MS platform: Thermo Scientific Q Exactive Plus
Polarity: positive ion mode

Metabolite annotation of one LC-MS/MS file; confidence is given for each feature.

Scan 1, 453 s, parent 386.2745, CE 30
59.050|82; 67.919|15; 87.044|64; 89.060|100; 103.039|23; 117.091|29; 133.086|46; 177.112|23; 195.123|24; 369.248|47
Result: Fragments: 89.060 C4H9O2+, 59.050 C3H7O+. C17H40NO8+; most likely C17H36O8 as [M+NH4]+. No structure assigned. Likely class: Organooxygen compounds. (p = 0.95).
Candidates for C17H36O8 [M+NH4]+, with the chance of each: CC(CO)OCC(C)OCC(C)OCCOCCOCCOCCO (in silico), p=0.15; CCCOCCOCCOCCOCCOCCOCCOCCO, p=0.04; not listed, p=0.81

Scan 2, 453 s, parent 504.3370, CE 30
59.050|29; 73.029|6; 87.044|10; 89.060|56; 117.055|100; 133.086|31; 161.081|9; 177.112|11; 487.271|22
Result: Peaks explained: 117.055 C5H9O3+, 89.060 C4H9O2+. C22H50NO11+; most likely C22H46O11 as [M+NH4]+. No structure assigned. Likely class: Organooxygen compounds. (p = 0.94).
Candidates for C22H46O11 [M+NH4]+, with the chance of each: CC(O)COC(C)COCCOCCOCCOCCOCCOCCOCCOCCO (in silico), p=0.09; CC(CO)OCC(C)OCCOCCOCCOCCOCCOCCOCCOCCO (in silico), p=0.05; not listed, p=0.86

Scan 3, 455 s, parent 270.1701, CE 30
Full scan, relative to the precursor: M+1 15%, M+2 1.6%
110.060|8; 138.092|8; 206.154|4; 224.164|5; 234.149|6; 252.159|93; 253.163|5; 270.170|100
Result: Peaks explained: 252.159 C14H22NO3+, 138.092 C8H12NO+, 110.060 C6H8NO+. C14H24NO4+; most likely C14H23NO4 as [M+H]+. No structure assigned. (p = 0.86).
Candidates for C14H23NO4 [M+H]+, with the chance of each: O=C(O)CCCCCCCC(=O)C=CC=NCCO, p=0.28; CCCCCCCC(=O)C1=C(O)C(CCO)NC1=O, p=0.05; not listed, p=0.67

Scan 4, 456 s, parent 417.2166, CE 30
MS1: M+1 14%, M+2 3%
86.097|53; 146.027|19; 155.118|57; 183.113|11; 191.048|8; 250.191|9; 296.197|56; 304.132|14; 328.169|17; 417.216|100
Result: Fragments: 296.197 C15H26N3O3+, 155.118 C8H15N2O+, 146.027 C5H8NO2S+, 86.097 C5H12N+. Composition C18H33N4O5S+; not identified further. (p = 0.99)

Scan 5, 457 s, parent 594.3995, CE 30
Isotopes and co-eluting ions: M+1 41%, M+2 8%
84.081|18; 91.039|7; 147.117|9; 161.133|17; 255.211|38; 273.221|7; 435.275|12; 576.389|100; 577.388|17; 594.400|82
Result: Peaks explained: 576.389 C33H54NO7+, 255.211 C19H27+. C33H56NO8+; most likely C33H55NO8 as [M+H]+. No structure assigned. Likely class: Steroids and steroid derivatives. (p = 0.96).
Candidates for C33H55NO8 [M+H]+, with the chance of each: CC1CNC2(OC3CC4C5CCC6CC(OC7OC(CO)C(O)C(O)C7O)CCC6(C)C5CCC4(C)C3C2C)C(O)C1 (in silico), p=0.12; not listed, p=0.88

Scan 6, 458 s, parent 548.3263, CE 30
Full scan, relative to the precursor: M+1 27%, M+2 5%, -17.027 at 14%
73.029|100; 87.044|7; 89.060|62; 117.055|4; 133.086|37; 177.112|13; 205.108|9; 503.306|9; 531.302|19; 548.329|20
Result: Main product ions: 531.302 C23H47O13+, 503.306 C22H47O12+, 205.108 C9H17O5+, 177.112 C8H17O4+, 89.060 C4H9O2+, 73.029 C3H5O2+. C23H50NO13+; most likely C23H46O13 as [M+NH4]+. No structure assigned. (p = 0.88).
Candidates for C23H46O13 [M+NH4]+, with the chance of each: O=COCCOCCOCCOCCOCCOCCOCCOCCOCCOCCOCCO (in silico), p=0.20; not listed, p=0.80

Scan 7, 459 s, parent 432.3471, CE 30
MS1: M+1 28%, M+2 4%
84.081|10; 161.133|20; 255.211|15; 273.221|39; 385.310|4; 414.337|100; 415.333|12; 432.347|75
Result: Peaks explained: 414.337 C27H44NO2+, 385.310 C26H41O2+, 273.221 C19H29O+, 255.211 C19H27+, 161.133 C12H17+, 84.081 C5H10N+. Composition C27H46NO3+; not identified further. Likely class: Steroids and steroid derivatives. (p = 1.00)

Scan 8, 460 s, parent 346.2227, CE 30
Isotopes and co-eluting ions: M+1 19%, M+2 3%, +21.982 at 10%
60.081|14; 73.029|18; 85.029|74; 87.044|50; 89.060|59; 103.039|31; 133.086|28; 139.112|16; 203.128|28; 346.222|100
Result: Assigned ions: 89.060 C4H9O2+, 87.044 C4H7O2+, 85.029 C4H5O2+. Level 3: CAR 10:1;O2 | C17H31NO6 | [M+H]+.

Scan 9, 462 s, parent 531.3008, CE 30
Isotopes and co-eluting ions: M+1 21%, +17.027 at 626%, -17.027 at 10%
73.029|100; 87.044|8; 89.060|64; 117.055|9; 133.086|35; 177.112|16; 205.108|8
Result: Assigned ions: 205.108 C9H17O5+, 177.112 C8H17O4+, 117.055 C5H9O3+, 89.060 C4H9O2+, 87.044 C4H7O2+, 73.029 C3H5O2+. C23H47O13+; most likely C23H46O13 as [M+H]+. No structure assigned. (p = 0.96).
Candidates for C23H46O13 [M+H]+, with the chance of each: COC(=O)COCCOCCOCCOCCOCCOCCOCCOCCOCCOCCO, p=0.30; O=C(O)CCOCCOCCOCCOCCOCCOCCOCCOCCOCCOCCO, p=0.27; not listed, p=0.43

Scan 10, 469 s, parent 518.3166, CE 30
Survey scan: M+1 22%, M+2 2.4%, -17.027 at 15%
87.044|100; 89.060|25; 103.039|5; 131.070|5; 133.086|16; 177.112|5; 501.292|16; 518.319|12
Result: Fragments: 501.292 C22H45O12+, 89.060 C4H9O2+, 87.044 C4H7O2+. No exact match. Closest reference: undecaethylene glycol, OCCOCCOCCOCCOCCOCCOCCOCCOCCOCCOCCO ([M+NH4]+ 520.3328), shifted by -2.0157 (-H2). Likely C22H44O12, observed as [M+NH4]+. The link is tentative.

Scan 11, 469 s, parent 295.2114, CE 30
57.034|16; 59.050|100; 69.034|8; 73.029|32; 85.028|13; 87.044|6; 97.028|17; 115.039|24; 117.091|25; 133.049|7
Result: Peaks explained: 117.091 C6H13O2+, 115.039 C5H7O3+, 97.028 C5H5O2+, 73.029 C3H5O2+, 59.050 C3H7O+, 57.034 C3H5O+. C14H31O6+; most likely C14H30O6 as [M+H]+. No structure assigned. (p = 0.91).
Candidates for C14H30O6 [M+H]+, with the chance of each: CC(O)COC(C)COCCOCC(C)OCC(C)O, p=0.08; CC(O)COC(C)COC(C)COC(C)COCCO (in silico), p=0.04; not listed, p=0.88

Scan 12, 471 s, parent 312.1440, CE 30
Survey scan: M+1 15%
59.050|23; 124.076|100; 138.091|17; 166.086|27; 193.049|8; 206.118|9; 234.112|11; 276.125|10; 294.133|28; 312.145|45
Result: Fragments: 294.133 C15H20NO5+, 166.086 C9H12NO2+, 124.076 C7H10NO+. C15H22NO6+; most likely C15H21NO6 as [M+H]+. No structure assigned. (p = 0.73)

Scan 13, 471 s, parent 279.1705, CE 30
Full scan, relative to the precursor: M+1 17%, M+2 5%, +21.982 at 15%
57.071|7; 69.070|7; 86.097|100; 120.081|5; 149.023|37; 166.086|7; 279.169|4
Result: Fragments: 149.023 C8H5O3+, 86.097 C5H12N+. C15H23N2O3+; most likely C15H22N2O3 as [M+H]+. No structure assigned. Likely class: Carboxylic acids and derivatives. (p = 0.99).
Candidates for C15H22N2O3 [M+H]+, with the chance of each: H-Ile-Phe, CCC(C)C(N)C(=O)NC(Cc1ccccc1)C(=O)O, p=0.17; H-Leu-Phe-OH, CC(C)CC(N)C(=O)NC(Cc1ccccc1)C(=O)O, p=0.06; not listed, p=0.77

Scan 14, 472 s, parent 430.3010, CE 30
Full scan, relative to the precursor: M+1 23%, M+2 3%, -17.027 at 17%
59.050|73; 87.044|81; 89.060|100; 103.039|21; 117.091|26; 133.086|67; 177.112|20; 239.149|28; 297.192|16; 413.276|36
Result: Fragment formulas: 89.060 C4H9O2+, 87.044 C4H7O2+, 59.050 C3H7O+. C19H44NO9+; most likely C19H40O9 as [M+NH4]+. No structure assigned. Likely class: Organooxygen compounds. (p = 0.92).
Candidates for C19H40O9 [M+NH4]+, with the chance of each: CC(CO)OCC(C)OCC(C)OCCOCCOCCOCCOCCO (in silico), p=0.15; not listed, p=0.85

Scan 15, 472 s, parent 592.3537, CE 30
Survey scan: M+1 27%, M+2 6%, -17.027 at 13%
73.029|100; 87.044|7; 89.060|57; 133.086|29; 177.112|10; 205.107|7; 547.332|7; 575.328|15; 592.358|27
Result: Assigned ions: 575.328 C25H51O14+, 177.112 C8H17O4+, 89.060 C4H9O2+, 73.029 C3H5O2+. C25H54NO14+; most likely C25H50O14 as [M+NH4]+. No structure assigned. (p = 0.97).
Candidates for C25H50O14 [M+NH4]+, with the chance of each: O=COCCOCCOCCOCCOCCOCCOCCOCCOCCOCCOCCOCCO (in silico), p=0.19; COC(=O)COCCOCCOCCOCCOCCOCCOCCOCCOCCOCCOCCO, p=0.05; O=C(O)CCOCCOCCOCCOCCOCCOCCOCCOCCOCCOCCOCCO, p=0.04; not listed, p=0.72

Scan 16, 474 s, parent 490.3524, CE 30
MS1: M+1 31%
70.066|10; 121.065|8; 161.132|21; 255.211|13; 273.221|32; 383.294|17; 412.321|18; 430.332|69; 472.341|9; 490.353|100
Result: Main product ions: 430.332 C27H44NO3+, 273.221 C19H29O+. Composition C29H48NO5+; not identified further. Likely class: Steroids and steroid derivatives. (p = 1.00)

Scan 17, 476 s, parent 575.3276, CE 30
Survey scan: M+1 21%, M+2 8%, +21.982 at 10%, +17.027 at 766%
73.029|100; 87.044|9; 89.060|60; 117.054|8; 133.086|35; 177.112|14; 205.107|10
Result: Fragments: 205.107 C9H17O5+, 177.112 C8H17O4+, 89.060 C4H9O2+, 73.029 C3H5O2+. C25H51O14+; most likely C25H50O14 as [M+H]+. No structure assigned. (p = 0.94).
Candidates for C25H50O14 [M+H]+, with the chance of each: O=COCCOCCOCCOCCOCCOCCOCCOCCOCCOCCOCCOCCO (in silico), p=0.16; O=C(O)CCOCCOCCOCCOCCOCCOCCOCCOCCOCCOCCOCCO, p=0.06; COC(=O)COCCOCCOCCOCCOCCOCCOCCOCCOCCOCCOCCO, p=0.04; not listed, p=0.74

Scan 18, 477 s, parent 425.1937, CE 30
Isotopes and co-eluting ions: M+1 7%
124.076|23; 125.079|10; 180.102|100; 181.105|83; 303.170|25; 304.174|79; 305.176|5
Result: No annotation.

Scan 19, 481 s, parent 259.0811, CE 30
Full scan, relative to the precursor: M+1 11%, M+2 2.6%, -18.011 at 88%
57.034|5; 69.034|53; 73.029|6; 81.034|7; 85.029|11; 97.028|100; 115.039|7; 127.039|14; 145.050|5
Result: Fragments: 127.039 C6H7O3+, 97.028 C5H5O2+, 69.034 C4H5O+. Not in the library, but it fragments like 2-methyl-3-[(2S,3R,4S,5S,6R)-3,4,5-trihydroxy-6-(hydroxymethyl)oxan-2-yl]oxypyran-4-one (Cc1occc(=O)c1OC1OC(CO)C(O)C(O)C1O) offset by -30.0106 = -CH2O. Likely C11H14O7, observed as [M+H]+. The link is tentative.

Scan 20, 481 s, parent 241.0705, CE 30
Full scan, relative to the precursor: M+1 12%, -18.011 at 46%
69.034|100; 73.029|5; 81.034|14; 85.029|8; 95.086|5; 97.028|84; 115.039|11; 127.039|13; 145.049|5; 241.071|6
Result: Composition C11H13O6+; not identified further. This ion alone may not settle the call. (p = 0.98)

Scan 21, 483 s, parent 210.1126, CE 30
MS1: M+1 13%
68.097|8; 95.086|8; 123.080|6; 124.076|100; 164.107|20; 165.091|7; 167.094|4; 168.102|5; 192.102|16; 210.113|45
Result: Main product ions: 192.102 C11H14NO2+, 164.107 C10H14NO+, 124.076 C7H10NO+, 95.086 C7H11+. Composition C11H16NO3+; not identified further. Possibly formed in the source. (p = 1.00)

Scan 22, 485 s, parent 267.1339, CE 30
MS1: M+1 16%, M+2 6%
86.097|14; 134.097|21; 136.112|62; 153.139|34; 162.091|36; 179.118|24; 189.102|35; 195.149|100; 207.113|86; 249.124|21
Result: Assigned ions: 207.113 C11H15N2O2+, 195.149 C11H19N2O+, 162.091 C10H12NO+, 136.112 C9H14N+. C13H19N2O4+; most likely C13H18N2O4 as [M+H]+. No structure assigned. (p = 0.97).
Candidates for C13H18N2O4 [M+H]+, with the chance of each: CC(=O)NCCCCCn1c(C=O)ccc1C(=O)O (in silico), p=0.13; CC(=O)NCCCCC1=C(C(=O)O)N2C(=O)CC2C1, p=0.04; CC(=O)NCCCCCn1cccc1C(=O)C(=O)O (in silico), p=0.03; not listed, p=0.80

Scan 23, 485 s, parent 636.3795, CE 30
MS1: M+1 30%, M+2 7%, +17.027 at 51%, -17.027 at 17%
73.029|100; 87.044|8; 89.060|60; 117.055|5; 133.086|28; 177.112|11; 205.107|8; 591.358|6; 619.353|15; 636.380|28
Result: Peaks explained: 619.353 C27H55O15+, 205.107 C9H17O5+, 177.112 C8H17O4+, 89.060 C4H9O2+, 87.044 C4H7O2+, 73.029 C3H5O2+. C27H58NO15+; most likely C27H54O15 as [M+NH4]+. No structure assigned. (p = 0.97).
Candidates for C27H54O15 [M+NH4]+, with the chance of each: O=C(O)CCOCCOCCOCCOCCOCCOCCOCCOCCOCCOCCOCCOCCO, p=0.16; O=COCCOCCOCCOCCOCCOCCOCCOCCOCCOCCOCCOCCOCCO (in silico), p=0.11; COC(=O)COCCOCCOCCOCCOCCOCCOCCOCCOCCOCCOCCOCCO, p=0.07; not listed, p=0.66

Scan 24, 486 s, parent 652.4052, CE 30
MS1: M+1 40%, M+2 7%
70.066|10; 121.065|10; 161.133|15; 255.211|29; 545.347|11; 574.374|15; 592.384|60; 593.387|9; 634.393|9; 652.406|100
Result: Assigned ions: 592.384 C33H54NO8+, 255.211 C19H27+. Composition C35H58NO10+; not identified further. Likely class: Steroids and steroid derivatives. (p = 0.98)

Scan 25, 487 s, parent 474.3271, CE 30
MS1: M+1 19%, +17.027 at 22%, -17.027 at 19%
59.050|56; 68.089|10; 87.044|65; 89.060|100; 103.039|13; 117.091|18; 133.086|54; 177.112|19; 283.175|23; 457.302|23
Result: Assigned ions: 89.060 C4H9O2+, 87.044 C4H7O2+. C21H48NO10+; most likely C21H44O10 as [M+NH4]+. No structure assigned. (p = 0.92).
Candidates for C21H44O10 [M+NH4]+, with the chance of each: CC(CO)OCC(C)OCC(C)OCCOCCOCCOCCOCCOCCO (in silico), p=0.12; CC(O)COC(C)COC(C)COCCOCCOCCOCCOCCOCCO (in silico), p=0.04; not listed, p=0.84

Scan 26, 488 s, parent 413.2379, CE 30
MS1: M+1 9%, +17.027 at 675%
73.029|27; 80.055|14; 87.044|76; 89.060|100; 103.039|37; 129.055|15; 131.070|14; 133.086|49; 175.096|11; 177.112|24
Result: Fragment formulas: 103.039 C4H7O3+, 89.060 C4H9O2+, 87.044 C4H7O2+. C18H37O10+; most likely C18H36O10 as [M+H]+. No structure assigned. (p = 0.91).
Candidates for C18H36O10 [M+H]+, with the chance of each: CCOC(=O)COCCOCCOCCOCCOCCOCCOCCO, p=0.06; COC(=O)CCOCCOCCOCCOCCOCCOCCOCCO, p=0.04; OCCOCCOC=COCCOCCOCCOCCOCCOCCO (in silico), p=0.03; not listed, p=0.87

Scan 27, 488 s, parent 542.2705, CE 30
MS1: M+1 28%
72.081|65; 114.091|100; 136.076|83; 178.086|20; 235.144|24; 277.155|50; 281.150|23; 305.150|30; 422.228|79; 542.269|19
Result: Fragment formulas: 136.076 C8H10NO+, 114.091 C6H12NO+. C25H40N3O10+; most likely C25H39N3O10 as [M+H]+. No structure assigned. (p = 0.90).
Candidates for C25H39N3O10 [M+H]+, with the chance of each: CC(C)C(NC(=O)C(Cc1ccc(O)cc1)NC(=O)C(NC1OC(CO)C(O)C(O)C1O)C(C)C)C(=O)O (in silico), p=0.15; not listed, p=0.85

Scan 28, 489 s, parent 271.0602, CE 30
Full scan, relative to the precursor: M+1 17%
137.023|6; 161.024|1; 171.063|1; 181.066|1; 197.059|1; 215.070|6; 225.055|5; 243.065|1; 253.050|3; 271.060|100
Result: Main product ions: 253.050 C15H9O4+, 243.065 C14H11O4+, 225.055 C14H9O3+, 215.070 C13H11O3+, 197.059 C13H9O2+, 137.023 C7H5O3+. Composition C15H11O5+; not identified further. (p = 1.00)

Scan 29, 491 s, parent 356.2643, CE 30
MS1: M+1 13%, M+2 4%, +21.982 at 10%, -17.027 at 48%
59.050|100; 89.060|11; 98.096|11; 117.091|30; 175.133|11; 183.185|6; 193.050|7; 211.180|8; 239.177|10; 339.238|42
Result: Fragments: 339.238 C16H35O7+, 117.091 C6H13O2+, 89.060 C4H9O2+, 59.050 C3H7O+. C16H38NO7+; most likely C16H34O7 as [M+NH4]+. No structure assigned. Likely class: Organooxygen compounds. (p = 0.98).
Candidates for C16H34O7 [M+NH4]+, with the chance of each: CC(CO)OCC(C)OCC(C)OCC(C)OCCOCCO (in silico), p=0.12; COCC(O)COC(C)COC(C)COC(C)COC(C)CO, p=0.05; OCCCOCCCOCCCOCCCOCCOCCO (in silico), p=0.04; CC(O)COC(C)COC(C)COC(C)COCCOCCO, p=0.03; not listed, p=0.76

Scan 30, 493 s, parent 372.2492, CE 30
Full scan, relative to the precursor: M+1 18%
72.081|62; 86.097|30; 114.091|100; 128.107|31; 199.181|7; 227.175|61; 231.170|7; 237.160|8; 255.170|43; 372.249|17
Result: Main product ions: 255.170 C13H23N2O3+, 227.175 C12H23N2O2+, 128.107 C7H14NO+, 114.091 C6H12NO+, 86.097 C5H12N+, 72.081 C4H10N+. C18H34N3O5+; most likely C18H33N3O5 as [M+H]+. No structure assigned. (p = 0.96)

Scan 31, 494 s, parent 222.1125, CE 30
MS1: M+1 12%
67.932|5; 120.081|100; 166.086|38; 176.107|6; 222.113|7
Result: Neutral losses: CH2O2 (formic acid (or H2O + CO)) to 176.107. Characteristic ions: 120.081 phenylalanine immonium. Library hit: CCC(=O)NC(Cc1ccccc1)C(=O)O; C12H15NO3; [M+H]+.

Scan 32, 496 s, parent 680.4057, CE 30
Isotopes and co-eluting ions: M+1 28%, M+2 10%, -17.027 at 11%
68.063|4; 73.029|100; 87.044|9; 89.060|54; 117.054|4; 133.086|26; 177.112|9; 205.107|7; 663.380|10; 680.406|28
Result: Fragments: 663.380 C29H59O16+, 177.112 C8H17O4+, 89.060 C4H9O2+, 73.029 C3H5O2+. C29H62NO16+; most likely C29H58O16 as [M+NH4]+. No structure assigned. (p = 0.90).
Candidates for C29H58O16 [M+NH4]+, with the chance of each: O=COCCOCCOCCOCCOCCOCCOCCOCCOCCOCCOCCOCCOCCOCCO (in silico), p=0.18; O=C(O)CCOCCOCCOCCOCCOCCOCCOCCOCCOCCOCCOCCOCCOCCO, p=0.07; COC(=O)COCCOCCOCCOCCOCCOCCOCCOCCOCCOCCOCCOCCOCCO, p=0.04; not listed, p=0.71

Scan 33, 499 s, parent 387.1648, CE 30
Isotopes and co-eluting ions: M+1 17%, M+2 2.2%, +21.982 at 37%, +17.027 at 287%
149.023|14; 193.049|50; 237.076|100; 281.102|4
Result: Peaks explained: 237.076 C12H13O5+, 193.049 C10H9O4+. C18H27O9+; most likely C18H26O9 as [M+H]+. No structure assigned. Likely class: Benzene and substituted derivatives. (p = 1.00).
Candidates for C18H26O9 [M+H]+, with the chance of each: O=C(OCCOCCO)c1ccccc1C(=O)OCCOCCOCCO, p=0.33; O=C(OCCOCCO)c1ccc(C(=O)OCCOCCOCCO)cc1 (in silico), p=0.09; not listed, p=0.58

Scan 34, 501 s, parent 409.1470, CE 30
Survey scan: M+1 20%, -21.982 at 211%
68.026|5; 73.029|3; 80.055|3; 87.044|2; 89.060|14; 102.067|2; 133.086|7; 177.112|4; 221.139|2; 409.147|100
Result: C18H26NaO9+; most likely C18H26O9 as [M+Na]+. No structure assigned. This ion alone may not settle the call. (p = 0.93)

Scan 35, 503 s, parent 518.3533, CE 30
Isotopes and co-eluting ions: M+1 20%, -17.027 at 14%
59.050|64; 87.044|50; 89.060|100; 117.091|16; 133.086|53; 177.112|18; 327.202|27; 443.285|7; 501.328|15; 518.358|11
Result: Assigned ions: 327.202 C14H31O8+, 89.060 C4H9O2+, 87.044 C4H7O2+, 59.050 C3H7O+. C23H52NO11+; most likely C23H48O11 as [M+NH4]+. No structure assigned. (p = 0.96).
Candidates for C23H48O11 [M+NH4]+, with the chance of each: CC(CO)OCC(C)OCC(C)OCCOCCOCCOCCOCCOCCOCCO (in silico), p=0.16; not listed, p=0.84

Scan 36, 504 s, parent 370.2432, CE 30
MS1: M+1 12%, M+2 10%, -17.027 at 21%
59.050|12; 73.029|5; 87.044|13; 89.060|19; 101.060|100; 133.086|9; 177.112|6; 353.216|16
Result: Fragment formulas: 353.216 C16H33O8+, 177.112 C8H17O4+, 101.060 C5H9O2+, 89.060 C4H9O2+, 87.044 C4H7O2+, 59.050 C3H7O+. C16H36NO8+; most likely C16H32O8 as [M+NH4]+. No structure assigned. (p = 0.99)

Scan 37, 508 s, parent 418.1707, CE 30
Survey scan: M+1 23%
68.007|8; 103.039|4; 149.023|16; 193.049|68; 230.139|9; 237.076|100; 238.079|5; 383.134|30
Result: Fragment formulas: 383.134 C18H23O9+, 237.076 C12H13O5+, 193.049 C10H9O4+. C18H28NO10+; most likely C18H24O10 as [M+NH4]+. No structure assigned. Likely class: Benzene and substituted derivatives. (p = 0.98)

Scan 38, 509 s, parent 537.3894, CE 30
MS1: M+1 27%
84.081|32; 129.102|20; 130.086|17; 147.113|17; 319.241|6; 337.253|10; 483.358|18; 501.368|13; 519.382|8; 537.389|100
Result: Main product ions: 483.358 C30H47N2O3+, 129.102 C6H13N2O+, 84.081 C5H10N+. C30H52N2O6, seen as [M+H]+. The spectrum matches Lys-CA, CC(CCC(=O)NC(CCCCN)C(=O)O)C1CCC2C3C(O)CC4CC(O)CCC4(C)C3CC(O)C12C (MSI level 2). The isomer Lys-bMCA (CC(CCC(=O)NC(CCCCN)C(=O)O)C1CCC2C3C(O)C(O)C4CC(O)CCC4(C)C3CCC12C) fits about as well.
